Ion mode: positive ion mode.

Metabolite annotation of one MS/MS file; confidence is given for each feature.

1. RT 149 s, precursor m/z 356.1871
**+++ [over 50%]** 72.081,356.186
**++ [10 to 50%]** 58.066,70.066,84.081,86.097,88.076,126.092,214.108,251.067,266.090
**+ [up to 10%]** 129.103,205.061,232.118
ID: Peaks explained: 214.108 C10H16NO4+, 126.092 C7H12NO+, 86.097 C5H12N+, 72.081 C4H10N+, 70.066 C4H8N+, 58.066 C3H8N+. The ion is C21H26NO4+.

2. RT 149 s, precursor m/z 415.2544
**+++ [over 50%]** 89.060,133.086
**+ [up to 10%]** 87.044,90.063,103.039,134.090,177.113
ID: Level 3: C18H38O10 | [M+H]+ | Nonaethylene glycol or isomer | OCCOCCOCCOCCOCCOCCOCCOCCOCCO

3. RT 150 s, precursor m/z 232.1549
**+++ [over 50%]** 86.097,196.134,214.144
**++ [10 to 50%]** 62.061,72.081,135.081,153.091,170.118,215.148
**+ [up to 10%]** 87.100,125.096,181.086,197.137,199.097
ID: Peaks explained: 214.144 C11H20NO3+, 196.134 C11H18NO2+, 86.097 C5H12N+. The ion is C11H22NO4+.

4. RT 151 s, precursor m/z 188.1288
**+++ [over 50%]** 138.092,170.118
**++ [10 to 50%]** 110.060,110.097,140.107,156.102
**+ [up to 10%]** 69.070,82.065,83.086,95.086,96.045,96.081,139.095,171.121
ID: Fragments: 170.118 C9H16NO2+, 156.102 C8H14NO2+, 138.092 C8H12NO+, 110.097 C7H12N+. Likely formula C9H17NO3 ([M+H]+, ion C9H18NO3+).

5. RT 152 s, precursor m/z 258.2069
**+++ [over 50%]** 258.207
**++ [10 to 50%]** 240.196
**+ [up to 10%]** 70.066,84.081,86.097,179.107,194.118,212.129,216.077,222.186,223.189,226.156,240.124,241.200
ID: Peaks explained: 240.196 C14H26NO2+, 222.186 C14H24NO+, 86.097 C5H12N+, 70.066 C4H8N+. Likely formula C14H27NO3 ([M+H]+, ion C14H28NO3+).

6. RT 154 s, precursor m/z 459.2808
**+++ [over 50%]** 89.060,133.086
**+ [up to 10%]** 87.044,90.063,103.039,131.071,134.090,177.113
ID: Assigned ions: 177.113 C8H17O4+, 133.086 C6H13O3+, 103.039 C4H7O3+, 89.060 C4H9O2+, 87.044 C4H7O2+. decaethylene glycol, OCCOCCOCCOCCOCCOCCOCCOCCOCCOCCO; C20H42O11, [M+H]+. No standard was run.
Possible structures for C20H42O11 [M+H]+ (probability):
  decaethylene glycol, OCCOCCOCCOCCOCCOCCOCCOCCOCCOCCO: 0.91
  other: 0.09

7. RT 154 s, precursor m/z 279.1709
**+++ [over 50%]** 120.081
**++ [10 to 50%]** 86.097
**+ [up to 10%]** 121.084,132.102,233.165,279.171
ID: The precursor loses CH2O2 (formic acid (or H2O + CO)) to 233.165. Diagnostic: 120.081 phenylalanine immonium, 86.097 leucine/isoleucine immonium. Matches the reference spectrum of H-Phe-Leu-OH. Formula C15H22N2O3, ion [M+H]+, structure CC(C)CC(NC(=O)C(N)Cc1ccccc1)C(=O)O. The spectrum does not separate it from Phenylalanylisoleucine (CCC(C)C(NC(=O)C(N)Cc1ccccc1)C(=O)O).

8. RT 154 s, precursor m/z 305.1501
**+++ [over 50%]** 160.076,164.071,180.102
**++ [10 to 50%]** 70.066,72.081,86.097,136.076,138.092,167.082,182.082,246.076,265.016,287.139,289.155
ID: Tentative composition C16H21N2O4+.

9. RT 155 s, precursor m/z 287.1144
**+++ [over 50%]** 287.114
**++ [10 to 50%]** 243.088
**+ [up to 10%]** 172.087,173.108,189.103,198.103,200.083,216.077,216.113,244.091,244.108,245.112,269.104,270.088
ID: Peaks explained: 244.108 C13H14N3O2+, 243.088 C12H11N4O2+, 216.077 C11H10N3O2+, 200.083 C11H10N3O+, 173.108 C11H13N2+, 172.087 C10H10N3+. The ion is C14H15N4O3+. Class: Pteridines and derivatives.

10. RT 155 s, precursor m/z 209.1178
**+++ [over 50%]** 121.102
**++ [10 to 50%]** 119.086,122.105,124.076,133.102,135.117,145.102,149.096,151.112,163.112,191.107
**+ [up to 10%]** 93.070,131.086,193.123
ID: Assigned ions: 191.107 C12H15O2+, 163.112 C11H15O+, 121.102 C9H13+. The ion is C12H17O3+.

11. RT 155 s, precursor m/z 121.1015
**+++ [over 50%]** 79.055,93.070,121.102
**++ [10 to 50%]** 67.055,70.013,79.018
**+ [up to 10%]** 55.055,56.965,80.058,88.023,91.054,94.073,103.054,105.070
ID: Assigned ions: 105.070 C8H9+, 93.070 C7H9+, 79.055 C6H7+, 67.055 C5H7+. The ion is C9H13+.

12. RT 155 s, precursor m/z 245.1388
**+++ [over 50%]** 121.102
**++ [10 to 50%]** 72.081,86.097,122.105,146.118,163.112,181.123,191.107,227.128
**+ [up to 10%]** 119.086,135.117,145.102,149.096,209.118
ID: Peaks explained: 191.107 C12H15O2+, 163.112 C11H15O+, 121.102 C9H13+. Best formula C12H20O5 as [M+H]+; not identified further.

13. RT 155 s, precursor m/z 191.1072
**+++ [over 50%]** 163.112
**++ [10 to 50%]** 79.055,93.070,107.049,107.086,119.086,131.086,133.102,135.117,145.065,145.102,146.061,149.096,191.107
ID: Fragment formulas: 163.112 C11H15O+, 131.086 C10H11+. The ion is C12H15O2+. May be an in-source fragment. Possibly an in-source product of 10.

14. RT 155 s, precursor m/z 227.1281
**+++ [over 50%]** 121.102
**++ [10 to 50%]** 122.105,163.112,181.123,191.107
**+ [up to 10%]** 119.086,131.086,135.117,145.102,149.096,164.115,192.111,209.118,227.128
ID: The ion is C12H19O4+.

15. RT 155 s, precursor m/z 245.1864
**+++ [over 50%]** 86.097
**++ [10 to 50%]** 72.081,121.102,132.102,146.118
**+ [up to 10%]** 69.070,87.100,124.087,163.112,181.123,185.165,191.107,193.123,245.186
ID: Assigned ions: 132.102 C6H14NO2+, 86.097 C5H12N+. Likely formula C12H24N2O3 ([M+H]+, ion C12H25N2O3+).

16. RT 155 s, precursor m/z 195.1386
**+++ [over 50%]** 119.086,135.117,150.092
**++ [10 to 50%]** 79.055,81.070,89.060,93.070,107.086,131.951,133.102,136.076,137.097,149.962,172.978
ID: Peaks explained: 135.117 C10H15+, 133.102 C10H13+, 119.086 C9H11+, 107.086 C8H11+, 93.070 C7H9+, 79.055 C6H7+. The ion is C12H19O2+.
Possible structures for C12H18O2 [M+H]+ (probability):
  Myrtenyl acetate, CC(=O)OCC1=CCC2CC1C2(C)C: 0.25
  C=C(C)C1CC=C(C)C(OC(C)=O)C1: 0.15
  C=C(COC(C)=O)C1CC=C(C)CC1: 0.05
  other: 0.55

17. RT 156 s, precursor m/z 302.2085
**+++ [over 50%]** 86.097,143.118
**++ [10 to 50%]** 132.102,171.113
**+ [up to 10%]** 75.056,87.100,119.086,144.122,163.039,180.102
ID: Assigned ions: 143.118 C7H15N2O+, 132.102 C6H14NO2+, 86.097 C5H12N+. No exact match. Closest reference: ValylIsoleucine, CCC(C)C(NC(=O)C(N)C(C)C)C(=O)O ([M+H]+ 231.1703), shifted by +71.0371 (+C3H5NO). That gives C14H27N3O4 ([M+H]+). The link is tentative.

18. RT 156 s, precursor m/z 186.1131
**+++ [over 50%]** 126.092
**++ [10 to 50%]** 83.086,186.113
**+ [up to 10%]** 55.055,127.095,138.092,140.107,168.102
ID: Peaks explained: 126.092 C7H12NO+, 83.086 C6H11+, 55.055 C4H7+. The ion is C9H16NO3+.

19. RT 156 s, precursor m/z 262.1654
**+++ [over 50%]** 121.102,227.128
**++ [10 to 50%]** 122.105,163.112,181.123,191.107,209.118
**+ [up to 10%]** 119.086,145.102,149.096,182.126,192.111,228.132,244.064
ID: Peaks explained: 227.128 C12H19O4+, 209.118 C12H17O3+, 191.107 C12H15O2+, 181.123 C11H17O2+, 163.112 C11H15O+, 121.102 C9H13+. Likely formula C12H20O5 ([M+NH4]+, ion C12H24NO5+).

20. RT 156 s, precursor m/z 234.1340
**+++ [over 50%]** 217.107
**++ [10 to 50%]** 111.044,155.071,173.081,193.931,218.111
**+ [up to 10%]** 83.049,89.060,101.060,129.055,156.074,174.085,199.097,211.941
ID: Main product ions: 217.107 C10H17O5+, 173.081 C8H13O4+, 155.071 C8H11O3+. The ion is C10H20NO5+.

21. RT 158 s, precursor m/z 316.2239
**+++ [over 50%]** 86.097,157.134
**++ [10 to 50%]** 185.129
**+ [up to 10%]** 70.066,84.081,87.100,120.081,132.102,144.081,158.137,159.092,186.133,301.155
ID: Peaks explained: 157.134 C8H17N2O+, 86.097 C5H12N+. Likely formula C15H29N3O4 ([M+H]+, ion C15H30N3O4+).
Possible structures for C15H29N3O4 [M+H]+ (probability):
  Ala-Ile-Ile, CCC(C)C(NC(=O)C(NC(=O)C(C)N)C(C)CC)C(=O)O: 0.08
  Ala-Ile-Leu, CCC(C)C(NC(=O)C(C)N)C(=O)NC(CC(C)C)C(=O)O: 0.06
  Ala-Leu-Ile, CCC(C)C(NC(=O)C(CC(C)C)NC(=O)C(C)N)C(=O)O: 0.05
  Ala-Leu-Leu, CC(C)CC(NC(=O)C(CC(C)C)NC(=O)C(C)N)C(=O)O: 0.03
  other: 0.78

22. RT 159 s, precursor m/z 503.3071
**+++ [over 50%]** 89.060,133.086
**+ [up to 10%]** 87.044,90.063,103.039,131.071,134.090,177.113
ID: Assigned ions: 133.086 C6H13O3+, 89.060 C4H9O2+. C22H46O12, seen as [M+H]+. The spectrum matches undecaethylene glycol, C(COCCOCCOCCOCCOCCOCCOCCOCCOCCO)OCCO (MSI level 2).

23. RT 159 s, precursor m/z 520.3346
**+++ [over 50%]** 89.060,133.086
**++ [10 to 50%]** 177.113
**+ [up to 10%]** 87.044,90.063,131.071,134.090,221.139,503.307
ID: [M+NH4]+, C22H46O12, OCCOCCOCCOCCOCCOCCOCCOCCOCCOCCOCCO, undecaethylene glycol [level 2]

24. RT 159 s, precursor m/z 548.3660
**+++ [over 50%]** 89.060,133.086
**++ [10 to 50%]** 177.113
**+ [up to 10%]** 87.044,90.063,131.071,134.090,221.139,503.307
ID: Fragments: 177.113 C8H17O4+, 133.086 C6H13O3+, 89.060 C4H9O2+, 87.044 C4H7O2+. Likely formula C24H50O12 ([M+NH4]+, ion C24H54NO12+). Class: Organooxygen compounds.
Possible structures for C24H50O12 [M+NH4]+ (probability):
  CCOCCOCCOCCOCCOCCOCCOCCOCCOCCOCCOCCO (in silico): 0.13
  other: 0.87

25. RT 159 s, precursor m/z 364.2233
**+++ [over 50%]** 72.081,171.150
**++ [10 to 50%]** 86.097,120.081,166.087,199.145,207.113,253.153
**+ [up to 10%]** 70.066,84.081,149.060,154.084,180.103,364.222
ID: Fragments: 207.113 C11H15N2O2+, 171.150 C9H19N2O+, 72.081 C4H10N+. Likely formula C19H29N3O4 ([M+H]+, ion C19H30N3O4+).
Possible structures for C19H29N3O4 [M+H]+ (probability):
  Val-Val-Phe, CC(C)C(N)C(=O)NC(C(=O)NC(Cc1ccccc1)C(=O)O)C(C)C: 0.11
  other: 0.89

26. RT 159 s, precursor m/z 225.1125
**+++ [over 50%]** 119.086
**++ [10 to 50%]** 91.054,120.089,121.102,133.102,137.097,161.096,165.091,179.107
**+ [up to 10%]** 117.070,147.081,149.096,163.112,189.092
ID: Assigned ions: 179.107 C11H15O2+, 161.096 C11H13O+, 119.086 C9H11+. The ion is C12H17O4+.

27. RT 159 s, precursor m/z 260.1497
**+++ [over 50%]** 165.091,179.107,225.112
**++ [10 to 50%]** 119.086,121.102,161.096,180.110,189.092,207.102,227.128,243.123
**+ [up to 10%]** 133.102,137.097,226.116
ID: Peaks explained: 225.112 C12H17O4+, 207.102 C12H15O3+, 179.107 C11H15O2+, 165.091 C10H13O2+, 161.096 C11H13O+, 119.086 C9H11+. The ion is C12H22NO5+.

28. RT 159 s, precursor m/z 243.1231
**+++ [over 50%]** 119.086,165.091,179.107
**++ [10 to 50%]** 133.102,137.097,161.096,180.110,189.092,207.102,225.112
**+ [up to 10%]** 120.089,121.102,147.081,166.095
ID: Fragments: 207.102 C12H15O3+, 179.107 C11H15O2+, 165.091 C10H13O2+, 161.096 C11H13O+, 137.097 C9H13O+, 119.086 C9H11+. Likely formula C12H18O5 ([M+H]+, ion C12H19O5+).

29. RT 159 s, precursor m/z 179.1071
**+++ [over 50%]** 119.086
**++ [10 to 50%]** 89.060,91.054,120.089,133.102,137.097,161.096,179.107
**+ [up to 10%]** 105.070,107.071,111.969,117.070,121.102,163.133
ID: Fragments: 161.096 C11H13O+, 137.097 C9H13O+, 133.102 C10H13+, 121.102 C9H13+, 119.086 C9H11+, 91.054 C7H7+. The ion is C11H15O2+. Co-elutes with 26, which gives this ion as a fragment: possibly formed in the source.

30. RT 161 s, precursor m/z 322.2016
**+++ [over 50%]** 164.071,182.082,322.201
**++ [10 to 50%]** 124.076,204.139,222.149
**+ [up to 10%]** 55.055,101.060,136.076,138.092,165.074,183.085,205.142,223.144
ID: Peaks explained: 182.082 C9H12NO3+, 164.071 C9H10NO2+. The ion is C18H28NO4+.

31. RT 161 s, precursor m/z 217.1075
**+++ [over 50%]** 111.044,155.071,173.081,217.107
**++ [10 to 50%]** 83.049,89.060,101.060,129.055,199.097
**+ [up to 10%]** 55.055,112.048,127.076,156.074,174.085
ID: Main product ions: 173.081 C8H13O4+, 155.071 C8H11O3+, 129.055 C6H9O3+, 111.044 C6H7O2+, 101.060 C5H9O2+, 83.049 C5H7O+. The ion is C10H17O5+.

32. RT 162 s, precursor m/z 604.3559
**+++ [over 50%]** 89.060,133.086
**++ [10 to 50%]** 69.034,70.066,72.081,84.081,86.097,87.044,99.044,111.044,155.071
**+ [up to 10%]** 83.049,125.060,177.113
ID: Main product ions: 155.071 C8H11O3+, 133.086 C6H13O3+, 111.044 C6H7O2+, 99.044 C5H7O2+, 89.060 C4H9O2+, 87.044 C4H7O2+. The ion is C26H54NO14+.

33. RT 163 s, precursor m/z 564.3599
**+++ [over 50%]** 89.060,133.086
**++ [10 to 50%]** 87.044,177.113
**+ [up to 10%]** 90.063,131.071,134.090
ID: Peaks explained: 177.113 C8H17O4+, 133.086 C6H13O3+, 89.060 C4H9O2+, 87.044 C4H7O2+. [M+NH4]+, C24H50O13, OCCOCCOCCOCCOCCOCCOCCOCCOCCOCCOCCOCCO, dodecaethylene glycol [level 2]
